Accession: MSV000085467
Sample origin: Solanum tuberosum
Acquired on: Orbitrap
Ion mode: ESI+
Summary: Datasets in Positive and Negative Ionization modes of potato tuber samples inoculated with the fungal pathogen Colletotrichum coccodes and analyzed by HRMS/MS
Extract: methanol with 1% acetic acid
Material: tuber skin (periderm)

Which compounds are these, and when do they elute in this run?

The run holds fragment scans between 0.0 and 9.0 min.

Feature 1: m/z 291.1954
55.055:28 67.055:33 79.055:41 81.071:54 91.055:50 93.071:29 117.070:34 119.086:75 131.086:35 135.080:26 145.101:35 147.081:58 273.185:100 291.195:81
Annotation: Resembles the [M+H-2H2O]+ spectrum of FA 18:2;O3 (m/z 293.2111); the precursor differs by -H2. That gives C18H27O3+. The formula is firmer than the structure. Observed at 3.2 min.
Annotated peaks: 55.055 = C4H7+ | 67.055 = C5H7+ | 79.055 = C6H7+ | 81.071 = C6H9+ | 91.055 = C7H7+ | 93.071 = C7H9+ loss of C11H18O3 | 117.070 = C9H9+ loss of C9H18O3 | 119.086 = C9H11+ loss of C9H16O3 | 131.086 = C10H11+ loss of C8H16O3 | 135.080 = C9H11O+ loss of C9H16O2 | 145.101 = C11H13+ loss of C7H14O3 | 147.081 = C10H11O+ loss of C8H16O2 | 273.185 = C18H25O2+ loss of H2O | 291.195 = C18H27O3+ precursor

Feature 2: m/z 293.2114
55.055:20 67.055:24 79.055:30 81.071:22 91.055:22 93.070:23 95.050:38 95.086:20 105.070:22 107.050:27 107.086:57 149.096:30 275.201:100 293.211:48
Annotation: Ion formula C18H29O3+; adduct and structure open. Observed at 3.4 min.
Annotated peaks: 55.055 = C4H7+ | 67.055 = C5H7+ | 79.055 = C6H7+ | 81.071 = C6H9+ | 91.055 = C7H7+ | 93.070 = C7H9+ | 95.050 = C6H7O+ loss of C12H22O2 | 95.086 = C7H11+ loss of C11H18O3 | 105.070 = C8H9+ loss of C10H20O3 | 107.050 = C7H7O+ loss of C11H22O2 | 107.086 = C8H11+ loss of C10H18O3 | 149.096 = C10H13O+ loss of C8H16O2 | 275.201 = C18H27O2+ loss of H2O | 293.211 = C18H29O3+ precursor

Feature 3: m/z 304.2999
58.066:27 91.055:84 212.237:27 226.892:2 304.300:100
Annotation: Benzododecinium, CCCCCCCCCCCC[N+](C)(C)Cc1ccccc1 or a close isomer (C21H38N, [M]+). Likely class: Benzene and substituted derivatives. Observed at 4.3 min.
Annotated peaks: 58.066 = C3H8N+ | 91.055 = C7H7+ | 212.237 = C14H30N+ loss of C7H8 | 304.300 = C21H38N+ precursor
Ranked candidates for C21H38N [M]+: Benzododecinium, CCCCCCCCCCCC[N+](C)(C)Cc1ccccc1 0.97 | other 0.03

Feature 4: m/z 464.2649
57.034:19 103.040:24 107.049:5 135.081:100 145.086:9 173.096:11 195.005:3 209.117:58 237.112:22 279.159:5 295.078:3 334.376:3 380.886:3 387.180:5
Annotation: Likely formula C25H34O7 ([M+NH4]+, ion C25H38NO7+). Likely class: Benzene and substituted derivatives. Observed at 3.9 min.
Annotated peaks: 57.034 = C3H5O+ | 103.040 = C4H7O3+ | 107.049 = C7H7O+ | 135.081 = C9H11O+ | 145.086 = C7H13O3+ | 173.096 = C12H13O+ | 209.117 = C12H17O3+ | 237.112 = C13H17O4+ | 279.159 = C16H23O4+ loss of C9H15NO3 | 387.180 = C22H27O6+ loss of C3H11NO

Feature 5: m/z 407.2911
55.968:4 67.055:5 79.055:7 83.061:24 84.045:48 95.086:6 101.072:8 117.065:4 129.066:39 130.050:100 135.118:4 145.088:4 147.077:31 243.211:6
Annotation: Level 3: C23H38N2O4 | [M+H]+ | FA 18:3 amide of glutamine or isomer. Compound class: N-acyl amide. Observed at 4.4 min.
Annotated peaks: 67.055 = C5H7+ | 79.055 = C6H7+ | 83.061 = C4H7N2+ | 84.045 = C4H6NO+ | 95.086 = C7H11+ | 101.072 = C4H9N2O+ | 129.066 = C5H9N2O2+ | 130.050 = C5H8NO3+ | 135.118 = C10H15+ | 147.077 = C5H11N2O3+

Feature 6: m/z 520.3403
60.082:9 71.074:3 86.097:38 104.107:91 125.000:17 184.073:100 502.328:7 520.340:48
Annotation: lysophosphatidylcholine; LPC 18:2; C26H50NO7P; [M+H]+. Observed at 4.5 min.
Annotated peaks: 60.082 = C3H10N+ | 86.097 = C5H12N+ | 104.107 = C5H14NO+ | 125.000 = C2H6O4P+ | 184.073 = C5H15NO4P+ | 502.328 = C26H49NO6P+ loss of H2O | 520.340 = C26H51NO7P+ precursor

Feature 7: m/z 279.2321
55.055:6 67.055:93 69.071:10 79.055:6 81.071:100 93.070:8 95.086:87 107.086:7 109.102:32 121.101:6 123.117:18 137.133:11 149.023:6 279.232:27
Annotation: Ion formula C18H31O2+; adduct and structure open. Likely class: Fatty Acyls. Observed at 4.4 min.
Annotated peaks: 55.055 = C4H7+ | 67.055 = C5H7+ | 69.071 = C5H9+ | 79.055 = C6H7+ | 81.071 = C6H9+ loss of C12H22O2 | 93.070 = C7H9+ loss of C11H22O2 | 95.086 = C7H11+ loss of C11H20O2 | 107.086 = C8H11+ loss of C10H20O2 | 109.102 = C8H13+ loss of C10H18O2 | 121.101 = C9H13+ loss of C9H18O2 | 123.117 = C9H15+ loss of C9H16O2 | 137.133 = C10H17+ loss of C8H14O2 | 279.232 = C18H31O2+ precursor

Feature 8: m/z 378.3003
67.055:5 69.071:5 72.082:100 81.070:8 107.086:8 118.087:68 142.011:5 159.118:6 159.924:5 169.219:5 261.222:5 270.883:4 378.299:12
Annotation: Ion formula C23H40NO3+; adduct and structure open. Likely class: Carboxylic acids and derivatives. Observed at 4.4 min.
Annotated peaks: 67.055 = C5H7+ | 69.071 = C5H9+ | 72.082 = C4H10N+ | 81.070 = C6H9+ | 107.086 = C8H11+ | 118.087 = C5H12NO2+ | 159.118 = C12H15+ | 261.222 = C18H29O+ loss of C5H11NO2 | 378.299 = C23H40NO3+ precursor

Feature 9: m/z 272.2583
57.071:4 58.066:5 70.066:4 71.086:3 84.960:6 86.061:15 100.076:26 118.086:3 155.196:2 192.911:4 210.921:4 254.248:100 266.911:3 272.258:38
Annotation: Ion formula C16H34NO2+; adduct and structure open. Observed at 3.5 min.
Annotated peaks: 58.066 = C3H8N+ | 86.061 = C4H8NO+ loss of C12H26O | 100.076 = C5H10NO+ loss of C11H24O | 254.248 = C16H32NO+ loss of H2O | 272.258 = C16H34NO2+ precursor

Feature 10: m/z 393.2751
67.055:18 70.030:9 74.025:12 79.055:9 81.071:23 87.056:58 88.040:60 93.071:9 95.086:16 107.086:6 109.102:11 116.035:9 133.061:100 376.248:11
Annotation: Likely formula C22H36N2O4 ([M+H]+, ion C22H37N2O4+). Likely class: Carboxylic acids and derivatives. Observed at 4.4 min.
Annotated peaks: 67.055 = C5H7+ | 70.030 = C3H4NO+ | 74.025 = C2H4NO2+ | 79.055 = C6H7+ | 81.071 = C6H9+ | 87.056 = C3H7N2O+ | 88.040 = C3H6NO2+ | 93.071 = C7H9+ | 95.086 = C7H11+ | 107.086 = C8H11+ | 109.102 = C8H13+ | 116.035 = C4H6NO3+ | 133.061 = C4H9N2O3+ | 376.248 = C22H34NO4+ loss of NH3

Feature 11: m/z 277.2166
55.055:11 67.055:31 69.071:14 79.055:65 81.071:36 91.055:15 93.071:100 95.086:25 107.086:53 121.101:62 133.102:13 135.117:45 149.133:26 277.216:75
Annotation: Ion formula C18H29O2+; adduct and structure open. Observed at 4.1 min.
Annotated peaks: 55.055 = C4H7+ | 67.055 = C5H7+ | 69.071 = C5H9+ | 79.055 = C6H7+ loss of C12H22O2 | 81.071 = C6H9+ loss of C12H20O2 | 91.055 = C7H7+ loss of C11H22O2 | 93.071 = C7H9+ loss of C11H20O2 | 95.086 = C7H11+ loss of C11H18O2 | 107.086 = C8H11+ loss of C10H18O2 | 121.101 = C9H13+ loss of C9H16O2 | 133.102 = C10H13+ loss of C8H16O2 | 135.117 = C10H15+ loss of C8H14O2 | 149.133 = C11H17+ loss of C7H12O2 | 277.216 = C18H29O2+ precursor

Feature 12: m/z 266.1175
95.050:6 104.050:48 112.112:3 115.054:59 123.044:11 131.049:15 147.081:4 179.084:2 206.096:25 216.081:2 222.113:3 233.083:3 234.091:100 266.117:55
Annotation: Ion formula C17H16NO2+; adduct and structure open. Observed at 2.9 min.
Annotated peaks: 95.050 = C6H7O+ loss of C11H9NO | 104.050 = C7H6N+ loss of C10H10O2 | 115.054 = C9H7+ loss of C8H9NO2 | 123.044 = C7H7O2+ loss of C10H9N | 131.049 = C9H7O+ loss of C8H9NO | 206.096 = C15H12N+ loss of C2H4O2 | 234.091 = C16H12NO+ loss of CH4O | 266.117 = C17H16NO2+ precursor

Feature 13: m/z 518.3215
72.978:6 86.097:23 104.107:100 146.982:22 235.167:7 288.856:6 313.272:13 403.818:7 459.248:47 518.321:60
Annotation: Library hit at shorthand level: LPC 16:0 | C24H50NO7P | [M+Na]+. Observed at 4.7 min.
Annotated peaks: 86.097 = C5H12N+ | 104.107 = C5H14NO+ | 146.982 = C2H5NaO4P+ | 459.248 = C21H41NaO7P+ loss of C3H9N | 518.321 = C24H50NNaO7P+ precursor

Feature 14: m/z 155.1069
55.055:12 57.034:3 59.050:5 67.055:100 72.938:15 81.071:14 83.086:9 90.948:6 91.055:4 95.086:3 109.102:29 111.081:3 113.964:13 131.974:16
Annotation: Ion formula C9H15O2+; adduct and structure open. Observed at 3.0 min.
Annotated peaks: 55.055 = C4H7+ loss of C5H8O2 | 59.050 = C3H7O+ loss of C6H8O | 67.055 = C5H7+ loss of C4H8O2 | 81.071 = C6H9+ loss of C3H6O2 | 83.086 = C6H11+ loss of C3H4O2 | 109.102 = C8H13+ loss of CH2O2

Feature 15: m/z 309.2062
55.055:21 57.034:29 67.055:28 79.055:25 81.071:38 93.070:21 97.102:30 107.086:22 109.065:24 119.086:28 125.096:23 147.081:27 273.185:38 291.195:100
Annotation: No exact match. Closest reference: alprostadil, CCCCCC(O)C=CC1C(O)CC(=O)C1CCCCCCC(=O)O ([M+H-H2O]+ 337.2373), shifted by -28.0313 (-C2H4). Ion formula C18H29O4+. The scaffold is a hypothesis. Observed at 3.1 min.
Annotated peaks: 55.055 = C4H7+ | 57.034 = C3H5O+ | 67.055 = C5H7+ | 79.055 = C6H7+ | 81.071 = C6H9+ | 93.070 = C7H9+ | 107.086 = C8H11+ | 109.065 = C7H9O+ | 119.086 = C9H11+ loss of C9H18O4 | 147.081 = C10H11O+ loss of C8H18O3 | 273.185 = C18H25O2+ loss of 2 H2O | 291.195 = C18H27O3+ loss of H2O

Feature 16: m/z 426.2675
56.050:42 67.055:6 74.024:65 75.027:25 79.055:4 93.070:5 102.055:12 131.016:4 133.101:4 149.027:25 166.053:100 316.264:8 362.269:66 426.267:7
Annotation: Likely formula C23H39NO4S ([M+H]+, ion C23H40NO4S+). Likely class: Carboxylic acids and derivatives. Observed at 4.4 min.
Annotated peaks: 56.050 = C3H6N+ | 67.055 = C5H7+ | 74.024 = C2H4NO2+ | 93.070 = C7H9+ | 102.055 = C4H8NO2+ | 131.016 = C5H7O2S+ | 133.101 = C10H13+ | 149.027 = C5H9O3S+ | 166.053 = C5H12NO3S+ | 316.264 = C21H34NO+ loss of C2H6O3S | 362.269 = C22H36NO3+ loss of CH4OS | 426.267 = C23H40NO4S+ precursor

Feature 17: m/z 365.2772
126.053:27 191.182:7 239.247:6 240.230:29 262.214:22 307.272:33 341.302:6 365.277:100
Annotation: Lauramidopropyl betaine, CCCCCCCCCCCC(=O)NCCC[N+](C)(C)CC(=O)[O-] or a close isomer (C19H38N2O3, [M+Na]+). Likely class: Carboxylic acids and derivatives. Observed at 3.3 min.
Annotated peaks: 126.053 = C4H9NNaO2+ | 239.247 = C15H31N2+ loss of C4H7NaO3 | 262.214 = C15H29NNaO+ loss of C4H9NO2 | 307.272 = C17H36N2NaO+ loss of C2H2O2 | 365.277 = C19H38N2NaO3+ precursor
Ranked candidates for C19H38N2O3 [M+Na]+: Lauramidopropyl betaine, CCCCCCCCCCCC(=O)NCCC[N+](C)(C)CC(=O)[O-] 0.93 | other 0.07

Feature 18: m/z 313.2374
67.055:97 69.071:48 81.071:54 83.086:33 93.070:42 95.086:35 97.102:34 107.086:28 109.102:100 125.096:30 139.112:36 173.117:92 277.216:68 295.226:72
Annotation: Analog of FA 18:2;O; mass difference +15.9949, +O. That gives C18H32O4 ([M+H]+). The scaffold is a hypothesis. Observed at 3.0 min.
Annotated peaks: 67.055 = C5H7+ | 69.071 = C5H9+ | 81.071 = C6H9+ | 83.086 = C6H11+ | 93.070 = C7H9+ | 95.086 = C7H11+ | 97.102 = C7H13+ | 107.086 = C8H11+ | 109.102 = C8H13+ | 125.096 = C8H13O+ loss of C10H20O3 | 139.112 = C9H15O+ loss of C9H18O3 | 277.216 = C18H29O2+ loss of 2 H2O | 295.226 = C18H31O3+ loss of H2O

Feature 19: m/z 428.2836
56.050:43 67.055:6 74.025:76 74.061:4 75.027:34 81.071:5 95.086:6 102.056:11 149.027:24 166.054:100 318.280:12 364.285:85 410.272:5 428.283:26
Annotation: Likely formula C23H41NO4S ([M+H]+, ion C23H42NO4S+). Likely class: Carboxylic acids and derivatives. Observed at 4.8 min.
Annotated peaks: 56.050 = C3H6N+ | 67.055 = C5H7+ | 74.025 = C2H4NO2+ | 81.071 = C6H9+ | 95.086 = C7H11+ | 102.056 = C4H8NO2+ | 149.027 = C5H9O3S+ | 166.054 = C5H12NO3S+ | 318.280 = C21H36NO+ loss of C2H6O3S | 364.285 = C22H38NO3+ loss of CH4OS | 410.272 = C23H40NO3S+ loss of H2O | 428.283 = C23H42NO4S+ precursor

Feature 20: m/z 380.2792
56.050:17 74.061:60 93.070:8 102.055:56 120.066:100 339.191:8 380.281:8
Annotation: Likely formula C22H37NO4 ([M+H]+, ion C22H38NO4+). Likely class: Carboxylic acids and derivatives. Observed at 4.8 min.
Annotated peaks: 56.050 = C3H6N+ | 74.061 = C3H8NO+ | 93.070 = C7H9+ | 102.055 = C4H8NO2+ | 120.066 = C4H10NO3+ | 380.281 = C22H38NO4+ precursor

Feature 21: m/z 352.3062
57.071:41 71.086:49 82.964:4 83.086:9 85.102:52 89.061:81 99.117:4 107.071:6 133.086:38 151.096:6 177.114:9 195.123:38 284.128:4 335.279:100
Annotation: Likely formula C18H38O5 ([M+NH4]+, ion C18H42NO5+). Likely class: Organooxygen compounds. Observed at 4.3 min.
Annotated peaks: 57.071 = C4H9+ | 71.086 = C5H11+ | 83.086 = C6H11+ | 85.102 = C6H13+ | 107.071 = C4H11O3+ | 151.096 = C6H15O4+ | 195.123 = C8H19O5+ loss of C10H23N | 335.279 = C18H39O5+ loss of NH3
Ranked candidates for C18H38O5 [M+NH4]+: 2-[2-[2-(2-decoxyethoxy)ethoxy]ethoxy]ethanol, CCCCCCCCCCOCCOCCOCCOCCO 0.37 | 2-[2-[2-[2-(8-methylnonoxy)ethoxy]ethoxy]ethoxy]ethanol, CC(C)CCCCCCCOCCOCCOCCOCCO 0.05 | other 0.58

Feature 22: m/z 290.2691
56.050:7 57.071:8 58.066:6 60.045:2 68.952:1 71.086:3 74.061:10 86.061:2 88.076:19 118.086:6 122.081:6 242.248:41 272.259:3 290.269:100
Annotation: Ion formula C16H36NO3+; adduct and structure open. Likely class: Organonitrogen compounds. Observed at 3.4 min.
Annotated peaks: 56.050 = C3H6N+ | 57.071 = C4H9+ | 58.066 = C3H8N+ | 60.045 = C2H6NO+ | 71.086 = C5H11+ | 74.061 = C3H8NO+ | 86.061 = C4H8NO+ | 88.076 = C4H10NO+ | 118.086 = C5H12NO2+ loss of C11H24O | 122.081 = C4H12NO3+ loss of C12H24 | 242.248 = C15H32NO+ loss of CH4O2 | 272.259 = C16H34NO2+ loss of H2O | 290.269 = C16H36NO3+ precursor

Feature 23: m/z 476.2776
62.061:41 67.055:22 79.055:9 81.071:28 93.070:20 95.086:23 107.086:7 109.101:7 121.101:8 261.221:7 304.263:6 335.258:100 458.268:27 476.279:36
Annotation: Fragments are those of a lysophosphatidylethanolamine. Mass fits LPE 18:3, C23H42NO7P, as [M+H]+. Observed at 4.1 min.
Annotated peaks: 62.061 = C2H8NO+ | 67.055 = C5H7+ | 79.055 = C6H7+ | 81.071 = C6H9+ | 93.070 = C7H9+ | 95.086 = C7H11+ | 107.086 = C8H11+ | 109.101 = C8H13+ | 121.101 = C9H13+ | 261.221 = C18H29O+ | 304.263 = C20H34NO+ loss of C3H9O6P | 335.258 = C21H35O3+ loss of C2H8NO4P | 458.268 = C23H41NO6P+ loss of H2O | 476.279 = C23H43NO7P+ precursor

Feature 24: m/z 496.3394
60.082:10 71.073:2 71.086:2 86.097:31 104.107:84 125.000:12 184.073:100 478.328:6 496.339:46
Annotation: lysophosphatidylcholine; LPC 16:0; C24H50NO7P; [M+H]+. Observed at 4.7 min.
Annotated peaks: 60.082 = C3H10N+ | 86.097 = C5H12N+ | 104.107 = C5H14NO+ | 125.000 = C2H6O4P+ | 184.073 = C5H15NO4P+ | 478.328 = C24H49NO6P+ loss of H2O | 496.339 = C24H51NO7P+ precursor

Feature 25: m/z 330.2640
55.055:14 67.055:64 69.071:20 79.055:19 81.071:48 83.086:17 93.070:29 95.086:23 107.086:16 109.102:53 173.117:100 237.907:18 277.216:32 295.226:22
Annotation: Likely formula C18H32O4 ([M+NH4]+, ion C18H36NO4+). Observed at 3.9 min.
Annotated peaks: 55.055 = C4H7+ | 67.055 = C5H7+ | 69.071 = C5H9+ | 79.055 = C6H7+ | 81.071 = C6H9+ | 83.086 = C6H11+ | 93.070 = C7H9+ | 95.086 = C7H11+ | 107.086 = C8H11+ | 109.102 = C8H13+ | 173.117 = C9H17O3+ loss of C9H19NO | 277.216 = C18H29O2+ loss of 2 H2O + NH3 | 295.226 = C18H31O3+ loss of H2O + NH3

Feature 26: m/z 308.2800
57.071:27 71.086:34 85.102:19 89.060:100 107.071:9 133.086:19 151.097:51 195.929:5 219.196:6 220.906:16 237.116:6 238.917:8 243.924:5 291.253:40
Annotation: Likely formula C16H34O4 ([M+NH4]+, ion C16H38NO4+). Observed at 4.6 min.
Annotated peaks: 57.071 = C4H9+ | 71.086 = C5H11+ | 85.102 = C6H13+ | 107.071 = C4H11O3+ | 151.097 = C6H15O4+ loss of C10H23N | 219.196 = C12H27O3+ loss of C4H11NO | 291.253 = C16H35O4+ loss of NH3
Ranked candidates for C16H34O4 [M+NH4]+: 2-[2-(2-decoxyethoxy)ethoxy]ethanol, CCCCCCCCCCOCCOCCOCCO 0.49 | 2-[2-[2-(8-methylnonoxy)ethoxy]ethoxy]ethanol, CC(C)CCCCCCCOCCOCCOCCO 0.14 | 2-[2-[2-(3-methylnonoxy)ethoxy]ethoxy]ethanol, CCCCCCC(C)CCOCCOCCOCCO 0.06 | 2-[2-[2-(7-methylnonoxy)ethoxy]ethoxy]ethanol, CCC(C)CCCCCCOCCOCCOCCO 0.04 | other 0.27

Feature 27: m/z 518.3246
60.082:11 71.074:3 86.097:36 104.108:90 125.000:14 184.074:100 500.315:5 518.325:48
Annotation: [M+H]+ of LPC 18:3, C26H48NO7P (rule-based lipid annotation). The chain is known only by its carbons and double bonds. Observed at 4.2 min.
Annotated peaks: 60.082 = C3H10N+ | 86.097 = C5H12N+ | 104.108 = C5H14NO+ | 125.000 = C2H6O4P+ | 184.074 = C5H15NO4P+ | 500.315 = C26H47NO6P+ loss of H2O | 518.325 = C26H49NO7P+ precursor

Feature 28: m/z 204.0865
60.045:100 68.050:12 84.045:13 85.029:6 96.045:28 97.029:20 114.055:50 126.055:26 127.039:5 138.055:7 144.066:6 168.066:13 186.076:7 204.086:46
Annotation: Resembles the [M+H-H2O]+ spectrum of Glucosamine (NC1C(O)OC(CO)C(O)C1O, m/z 162.0761); the precursor differs by +C2H2O. Ion formula C8H14NO5+. Treat the relationship as a lead only. Observed at 3.5 min.
Annotated peaks: 60.045 = C2H6NO+ loss of C6H8O4 | 68.050 = C4H6N+ loss of C4H8O5 | 84.045 = C4H6NO+ loss of C4H8O4 | 85.029 = C4H5O2+ loss of C4H9NO3 | 96.045 = C5H6NO+ loss of C3H8O4 | 97.029 = C5H5O2+ loss of C3H9NO3 | 114.055 = C5H8NO2+ loss of C3H6O3 | 126.055 = C6H8NO2+ loss of C2H6O3 | 127.039 = C6H7O3+ loss of C2H7NO2 | 138.055 = C7H8NO2+ loss of CH6O3 | 144.066 = C6H10NO3+ loss of C2H4O2 | 168.066 = C8H10NO3+ loss of 2 H2O | 186.076 = C8H12NO4+ loss of H2O | 204.086 = C8H14NO5+ precursor

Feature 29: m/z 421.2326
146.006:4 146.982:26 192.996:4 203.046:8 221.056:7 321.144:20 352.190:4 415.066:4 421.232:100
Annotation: Likely formula C18H39O7P ([M+Na]+, ion C18H39NaO7P+). Likely class: Organic phosphoric acids and derivatives. Observed at 4.7 min.
Annotated peaks: 146.982 = C2H5NaO4P+ | 203.046 = C6H13NaO4P+ | 221.056 = C6H15NaO5P+ | 321.144 = C12H27NaO6P+ loss of C6H12O | 421.232 = C18H39NaO7P+ precursor
Ranked candidates for C18H39O7P [M+Na]+: Tri(butoxyethyl)phosphate, CCCCOCCOP(=O)(OCCOCCCC)OCCOCCCC 0.17 | other 0.83

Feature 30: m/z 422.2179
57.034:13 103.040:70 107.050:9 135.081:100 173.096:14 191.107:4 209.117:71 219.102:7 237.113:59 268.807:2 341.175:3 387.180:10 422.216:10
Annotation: Likely formula C22H28O7 ([M+NH4]+, ion C22H32NO7+). Likely class: Benzene and substituted derivatives. Observed at 2.8 min.
Annotated peaks: 57.034 = C3H5O+ | 103.040 = C4H7O3+ | 107.050 = C7H7O+ | 135.081 = C9H11O+ | 173.096 = C12H13O+ | 191.107 = C12H15O2+ | 209.117 = C12H17O3+ | 219.102 = C13H15O3+ | 237.113 = C13H17O4+ loss of C9H15NO3 | 387.180 = C22H27O6+ loss of H2O + NH3 | 422.216 = C22H32NO7+ precursor
Ranked candidates for C22H28O7 [M+NH4]+: CC(C)(c1ccc(OCC(O)CO)cc1)c1ccc(OCC(O)COC=O)cc1 (in silico) 0.19 | CC(C)(c1ccc(OCC(O)CO)cc1)c1ccc(OCC(CO)OC=O)cc1 (in silico) 0.03 | other 0.78
